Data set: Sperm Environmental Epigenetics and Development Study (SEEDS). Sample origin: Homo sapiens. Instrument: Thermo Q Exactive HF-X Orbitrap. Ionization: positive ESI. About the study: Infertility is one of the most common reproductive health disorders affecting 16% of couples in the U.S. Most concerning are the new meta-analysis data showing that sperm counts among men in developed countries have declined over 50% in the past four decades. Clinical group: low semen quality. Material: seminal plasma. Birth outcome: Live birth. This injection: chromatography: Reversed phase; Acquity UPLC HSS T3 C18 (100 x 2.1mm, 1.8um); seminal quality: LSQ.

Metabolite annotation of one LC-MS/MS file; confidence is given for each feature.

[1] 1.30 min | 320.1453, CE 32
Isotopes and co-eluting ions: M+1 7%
strong (>30%): 187.1078 [C8H15N2O3+ loss of C4H7NO4] 320.1452 [C12H22N3O7+ (precursor)]
medium (5-30%): 215.1027 [C9H15N2O4+ loss of C3H7NO3] 72.0809 [C4H10N+] 110.0715 [C5H8N3+] 142.0867 [C7H12NO2+ loss of C5H10N2O5] 136.0760 [C8H10NO+ loss of C4H12N2O6] 156.0772 [C6H10N3O2+ loss of C6H12O5] 127.0868 [C6H11N2O+ loss of C6H11NO6] 302.1361 [C12H20N3O6+ loss of H2O] 84.0444 [C4H6NO+] 169.0969 [C8H13N2O2+ loss of C4H9NO5] 84.0808 [C5H10N+] 129.1028 [C6H13N2O+ loss of C6H9NO6] 157.0805
weak (<5%): 158.0926 [C6H12N3O2+ loss of C6H10O5] 70.0650 [C4H8N+] 287.9564 88.0391 [C3H6NO2+] 111.0743 117.0546 227.0652 106.0501 91.0538 170.0809 181.0616
-> Likely formula C12H21N3O7 ([M+H]+, ion C12H22N3O7+). Class: Polypeptides.
Ranked candidates for C12H21N3O7 [M+H]+: Asp-Val-Ser, CC(C)C(NC(=O)C(N)CC(=O)O)C(=O)NC(CO)C(=O)O: 0.49 | none of these: 0.51

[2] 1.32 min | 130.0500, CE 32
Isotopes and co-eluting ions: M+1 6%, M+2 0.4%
strong (>30%): 84.0445 [C4H6NO+ loss of CH2O2]
medium (5-30%): 130.0501 [C5H8NO3+ (precursor)]
-> The ion is C5H8NO3+. Possibly formed in the source.

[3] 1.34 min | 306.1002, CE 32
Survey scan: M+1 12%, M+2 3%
strong (>30%): 159.0473 [C7H11O2S+ loss of C5H9NO4] 177.0579 [C7H13O3S+ loss of C5H7NO3] 130.0500 [C5H8NO3+ loss of C7H12O3S]
medium (5-30%): 135.0109 [C4H7O3S+ loss of C8H13NO3] 78.9847 [CH3O2S+] 84.0444 [C4H6NO+]
weak (<5%): 96.9952 131.0159
-> Best formula C12H19NO6S as [M+H]+; not identified further.

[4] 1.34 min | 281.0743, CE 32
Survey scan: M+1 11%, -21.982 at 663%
strong (>30%): 152.0321 [C5H7NNaO3+ loss of C5H7NO3]
medium (5-30%): 265.0195 267.0016 235.0499 248.9879 73.0467 253.0573
weak (<5%): 95.0837 217.0382 230.8708
-> The ion is C10H14N2NaO6+. This ion alone may not settle the call.

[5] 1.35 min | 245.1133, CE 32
strong (>30%): 134.0449 [C4H8NO4+ loss of C6H9NO] 84.0445 [C4H6NO+ loss of C6H11NO4] 227.1048 116.0707 [C5H10NO2+ loss of C5H7NO3]
medium (5-30%): 88.0394 [C3H6NO2+ loss of C7H11NO3] 181.0605 [C8H9N2O3+ loss of C2H8O2] 70.0652 [C4H8N+ loss of C6H9NO5] 116.0345 [C4H6NO3+ loss of C6H11NO2] 181.0974 [C9H13N2O2+ loss of CH2O2 + H2O] 209.0921 [C10H13N2O3+ loss of 2 H2O] 227.0649 130.0499 [C5H8NO3+ loss of C5H9NO2] 199.0713 [C8H11N2O4+ loss of C2H6O] 182.0442 [C8H8NO4+ loss of C2H9NO] 74.0238 [C2H4NO2+ loss of C8H13NO3]
weak (<5%): 139.0506 [C6H7N2O2+ loss of C4H10O3] 102.0551 186.0086 209.0544 113.0347
-> Likely formula C10H16N2O5 ([M+H]+, ion C10H17N2O5+). Class: Carboxylic acids and derivatives.
Ranked candidates for C10H16N2O5 [M+H]+: Glu-Pro, NC(CCC(=O)O)C(=O)N1CCCC1C(=O)O: 0.18 | none of these: 0.82

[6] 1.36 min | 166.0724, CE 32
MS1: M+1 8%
strong (>30%): 166.0724 [C6H8N5O+ (precursor)]
medium (5-30%): 149.0459 [C6H5N4O+ loss of NH3]
weak (<5%): 124.0507 [C5H6N3O+ loss of CH2N2]
-> Likely formula C6H7N5O ([M+H]+, ion C6H8N5O+).
Ranked candidates for C6H7N5O [M+H]+: 7-MeG, Cn1cnc2nc(N)nc(O)c21: 0.36 | 9-Methylguanine, Cn1cnc2c(O)nc(N)nc21: 0.12 | none of these: 0.52

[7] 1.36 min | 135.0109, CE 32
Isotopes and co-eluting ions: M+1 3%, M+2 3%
strong (>30%): 78.9847 [CH3O2S+ loss of C3H4O] 135.0109 [C4H7O3S+ (precursor)] 96.9953 [CH5O3S+ loss of C3H2]
medium (5-30%): 105.0004 [C3H5O2S+ loss of CH2O] 123.0109 107.0156 [C3H7O2S+ loss of CO]
weak (<5%): 62.9900 55.0181
-> Best ion formula, uncertain: C4H7O3S+.

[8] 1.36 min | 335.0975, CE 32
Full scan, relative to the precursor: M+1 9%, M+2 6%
strong (>30%): 261.0609 [C10H13O8+ loss of C3H6O2] 335.0973 [C13H19O10+ (precursor)]
medium (5-30%): 159.0473 219.0139 [C7H7O8+ loss of C6H12O2] 156.9621 [CHO9+ loss of C12H18O] 81.0700 [C6H9+] 194.9777 [C4H3O9+ loss of C9H16O] 174.9721 [CH3O10+ loss of C12H16] 212.9881 [C4H5O10+ loss of C9H14] 237.0241 [C7H9O9+ loss of C6H10O] 180.9984 [C4H5O8+ loss of C9H14O2] 79.0542 [C6H7+]
weak (<5%): 208.9929 [C5H5O9+ loss of C8H14O] 220.9919 201.0043 190.9828 279.0708 239.0029 182.9775 164.9673 140.9670 199.0093 263.0390 138.9514 251.0023
-> Level 4: C13H19O10+.

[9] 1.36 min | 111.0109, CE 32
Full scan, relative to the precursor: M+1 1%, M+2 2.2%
strong (>30%): 111.0109 [C2H7O3S+ (precursor)]
medium (5-30%): 93.0005 [C2H5O2S+ loss of H2O] 68.9973 62.9898 [CH3OS+ loss of CH4O2] 78.9848 [CH3O2S+ loss of CH4O] 96.9956 [CH5O3S+ loss of CH2] 83.0602
weak (<5%): 82.0519 81.0002 [CH5O2S+ loss of CH2O] 68.0494 64.0928
-> Likely formula C2H6O3S ([M+H]+, ion C2H7O3S+).

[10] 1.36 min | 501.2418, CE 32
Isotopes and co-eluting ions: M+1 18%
strong (>30%): 501.2415 [C19H33N8O8+ (precursor)]
medium (5-30%): 255.1086 386.2138 [C15H28N7O5+ loss of C4H5NO3] 404.1887 [C14H26N7O7+ loss of C5H7NO] 272.1356 [C10H18N5O4+] 70.0652 [C4H8N+] 196.0603 [C9H10NO4+] 213.0869 [C9H13N2O4+] 116.0706 [C5H10NO2+] 195.0769 [C9H11N2O3+] 289.1622 [C10H21N6O4+] 212.1032 [C9H14N3O3+] 112.0869 [C5H10N3+]
weak (<5%): 230.1141 226.1301 [C9H16N5O2+] 88.0393 [C3H6NO2+] 369.1511 [C14H21N6O6+ loss of C5H12N2O2] 157.1091 [C6H13N4O+] 254.1237 [C9H20NO7+] 484.2154 [C19H30N7O8+ loss of NH3] 237.0990 [C10H13N4O3+] 115.0867 [C5H11N2O+] 290.1454 [C10H20N5O5+] 209.1033 [C9H13N4O2+] 387.1583 140.0825 [C6H10N3O+] 113.0713 [C5H9N2O+] 235.0605 [C12H11O5+]
-> Likely formula C19H32N8O8 ([M+H]+, ion C19H33N8O8+). Class: Polypeptides.
Ranked candidates for C19H32N8O8 [M+H]+: N=C(N)NCCCC(NC(=O)C(N)CC(=O)O)C(=O)NC(CC(N)=O)C(=O)N1CCCC1C(=O)O (in silico): 0.21 | none of these: 0.79

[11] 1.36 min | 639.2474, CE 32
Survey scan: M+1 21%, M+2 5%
strong (>30%): 259.0930 [C10H15N2O6+] 231.0979 [C9H15N2O5+] 171.0764 [C7H11N2O3+] 60.0447 [C2H6NO+] 639.2471 [C23H39N6O15+ (precursor)] 147.0769 [C5H11N2O3+] 345.1409 [C13H21N4O7+] 102.0552 [C4H8NO2+] 203.1030 [C8H15N2O4+] 175.0716 [C6H11N2O4+] 84.0444 [C4H6NO+] 241.0817 [C10H13N2O5+] 157.0612 [C6H9N2O3+] 244.0931 [C9H14N3O5+] 474.1841 [C18H28N5O10+ loss of C5H11NO5] 129.0659 [C5H9N2O2+] 378.1519 [C14H24N3O9+] 492.1927 300.1197 [C12H18N3O6+] 456.1724 226.0818 [C9H12N3O4+] 277.1028 [C10H17N2O7+] 327.1298 148.0604 [C5H10NO4+] 153.0660 [C7H9N2O2+]
medium (5-30%): 130.0497 [C5H8NO3+] 213.0878 282.1094 [C12H16N3O5+]
-> Likely formula C23H38N6O15 ([M+H]+, ion C23H39N6O15+). Class: Polypeptides.
Ranked candidates for C23H38N6O15 [M+H]+: CC(O)C(NC(=O)C(CO)NC(=O)C(CO)NC(=O)C(N)CO)C(=O)NC(CCC(=O)O)C(=O)NC(CCC(=O)O)C(=O)O (in silico): 0.13 | none of these: 0.87

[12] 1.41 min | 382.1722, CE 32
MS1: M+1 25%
strong (>30%): 110.0714 [C5H8N3+] 235.1189 [C11H15N4O2+ loss of C5H9NO4] 253.1292 [C11H17N4O3+ loss of C5H7NO3]
medium (5-30%): 267.1088 [C11H15N4O4+ loss of C5H9NO2] 252.0284 156.0772 [C6H10N3O2+] 116.0705 [C5H10NO2+] 138.0661 [C6H8N3O+] 95.0606 [C5H7N2+] 249.0977 [C11H13N4O3+ loss of C5H11NO3] 251.0248 234.0164 253.0381 223.1194 [C10H15N4O2+ loss of C6H9NO4]
weak (<5%): 221.1041 [C10H13N4O2+ loss of C6H11NO4] 178.0982 [C9H12N3O+] 129.0665 [C5H9N2O2+] 270.0388 177.1150 364.1656 233.0163 187.1087 83.0604 70.0655 269.0365 84.0447 176.0806
-> Likely formula C16H23N5O6 ([M+H]+, ion C16H24N5O6+).
Ranked candidates for C16H23N5O6 [M+H]+: NC(CCC(=O)NC(Cc1cnc[nH]1)C(=O)N1CCCC1C(=O)O)C(=O)O (in silico): 0.20 | none of these: 0.80
